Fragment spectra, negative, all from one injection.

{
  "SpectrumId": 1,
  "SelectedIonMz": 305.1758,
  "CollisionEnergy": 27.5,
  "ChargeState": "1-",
  "peak_list": [[305.1757, 1.000, "C18H25O4- precursor"], [287.1653, 0.863, "C18H23O3- loss of H2O"], [71.0502, 0.447, "C4H7O-"], [95.0503, 0.201, "C6H7O-"], [109.0660, 0.186, "C7H9O- loss of C11H16O3"], [189.1284, 0.174, "C13H17O- loss of C5H8O3"], [59.0138, 0.170, "C2H3O2-"], [165.0920, 0.132, "C10H13O2- loss of C8H12O2"], [249.1492, 0.128, "C15H21O3- loss of C3H4O"], [243.1753, 0.115, "C17H23O- loss of CH2O3"], [205.1597, 0.110, "C14H21O- loss of C4H4O3"], [233.1177, 0.100, "C14H17O3- loss of C4H8O"], [141.0172, 0.068], [121.0661, 0.065, "C8H9O- loss of C10H16O3"], [288.1689, 0.064], [269.1544, 0.036, "C18H21O2- loss of 2 H2O"], [147.0818, 0.031], [127.0764, 0.029], [93.0346, 0.027], [231.1387, 0.026], [83.0502, 0.024], [107.0503, 0.023], [111.0447, 0.023], [123.0817, 0.023], [149.0601, 0.023], [261.1872, 0.023], [161.0609, 0.022], [106.0428, 0.021]]
}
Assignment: C18H25O4-; most likely C18H26O4 as [M-H]-. No structure assigned.
Candidates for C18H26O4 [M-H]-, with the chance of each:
- CCC(O)C=CC1C(=O)C=CC1CC=CCCCCC(=O)O: 0.09
- CCC(=O)C=CC1=C(CCCCCCCC(=O)O)C(=O)CC1 (in silico): 0.05
- other: 0.86

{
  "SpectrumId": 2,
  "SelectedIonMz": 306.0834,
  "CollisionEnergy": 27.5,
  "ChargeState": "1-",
  "peak_list": [[164.0716, 1.000, "C9H10NO2- loss of C2H6O7"], [306.0830, 0.627, "C11H16NO9- precursor"], [147.0452, 0.588, "C9H7O2- loss of C2H9NO7"], [72.0091, 0.220, "C2H2NO2-"], [179.0348, 0.203, "C9H7O4- loss of C2H9NO5"], [135.0453, 0.189, "C8H7O2- loss of C3H9NO7"], [172.0101, 0.172, "C2H6NO8- loss of C9H10O"], [59.0138, 0.090, "C2H3O2-"], [143.0459, 0.034], [165.0750, 0.033], [264.0722, 0.028], [61.9883, 0.027], [126.0048, 0.021], [128.0352, 0.020]]
}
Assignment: Formula C11H17NO9 ([M-H]-), rings plus double bonds: 4. No structure assigned.

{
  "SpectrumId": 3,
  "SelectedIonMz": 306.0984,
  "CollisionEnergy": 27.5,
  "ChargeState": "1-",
  "peak_list": [[260.0926, 1.000, "C14H14NO4- loss of CH2O2"], [96.0455, 0.703, "C5H6NO-"], [288.0877, 0.546, "C15H14NO5- loss of H2O"], [147.0452, 0.308, "C9H7O2- loss of C6H9NO4"], [118.0663, 0.267, "C8H8N- loss of C7H8O6"], [125.0482, 0.248, "C6H7NO2-•"], [216.1028, 0.241, "C13H14NO2- loss of C2H2O4"], [112.0404, 0.237, "C5H6NO2- loss of C10H10O4"], [200.1081, 0.224, "C13H14NO- loss of C2H2O5"], [244.0977, 0.221, "C14H14NO3- loss of CH2O3"], [198.0923, 0.198, "C13H12NO- loss of C2H4O5"], [306.0985, 0.186, "C15H16NO6- precursor"], [164.0713, 0.145, "C9H10NO2- loss of C6H6O4"], [114.0562, 0.140, "C5H8NO2- loss of C10H8O4"], [98.0612, 0.127, "C5H8NO-"], [108.0456, 0.122, "C6H6NO- loss of C9H10O5"], [66.0349, 0.072, "C4H4N-"], [261.0959, 0.066], [91.0553, 0.060, "C7H7-"], [59.0138, 0.038], [289.0892, 0.036], [141.0197, 0.035], [94.0301, 0.030], [86.0612, 0.028], [140.0356, 0.028], [68.0505, 0.027], [113.0243, 0.025], [183.0682, 0.023]]
}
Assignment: Composition C15H16NO6-; not identified further.

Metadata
Organism listed for the study: Stemona japonica
MS platform: Q Exactive
Title: Reference metabolome of Stemona japonica, several tissues, redundant spectra removed
